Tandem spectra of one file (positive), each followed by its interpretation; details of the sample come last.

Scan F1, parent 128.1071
83.086=100 "C6H11+ (CH3NO lost)"
128.107=67 "C7H14NO+ precursor"
55.055=46 "C4H7+ (C3H7NO lost)"
86.097=17 "C5H12N+ (C2H2O lost)"
69.071=17 "C5H9+ (C2H5NO lost)"
112.076=14 "C6H10NO+ (CH4 lost)"
103.064=9
52.947=7
Assignment: Ion formula C7H14NO+; adduct and structure open. Confidence 1.00. It comes off at 15.4 min. Energy setting: 30.

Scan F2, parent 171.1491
72.045=100 "C3H6NO+ (C6H13N lost)"
89.072=82 "C3H9N2O+ (C6H10 lost)"
171.150=38 "C9H19N2O+ precursor"
164.940=30
130.159=23
164.954=22
83.087=19 "C6H11+ (C3H8N2O lost)"
100.058=16
140.173=16
83.027=15
Assignment: Ion C9H19N2O+, likely [M+H]+ of C9H18N2O; structure open. Confidence 0.90. It comes off at 15.4 min. Energy setting: 30.
Candidates for C9H18N2O [M+H]+, with the chance of each: 3-Cyclohexyl-1,1-dimethylurea, CN(C)C(=O)NC1CCCCC1: 0.25; something else: 0.75

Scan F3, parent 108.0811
108.081=100 "C7H10N+ precursor"
93.058=3 "C6H7N+•"
80.051=2 "C5H6N+ (C2H4 lost)"
99.119=2
72.994=2
67.055=1 "C5H7+ (C2H3N lost)"
58.943=1
Assignment: Ion formula C7H10N+; adduct and structure open. Confidence 0.99. It comes off at 15.5 min. Energy setting: 30.

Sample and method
Organism or sample type: Homo sapiens
MS platform: Thermo Q Exactive Orbitrap
Method: positive mode, reversed phase
Time: 24 h
Strain: 5637 bladder cancer cell line
Material: cultured cells
Sample: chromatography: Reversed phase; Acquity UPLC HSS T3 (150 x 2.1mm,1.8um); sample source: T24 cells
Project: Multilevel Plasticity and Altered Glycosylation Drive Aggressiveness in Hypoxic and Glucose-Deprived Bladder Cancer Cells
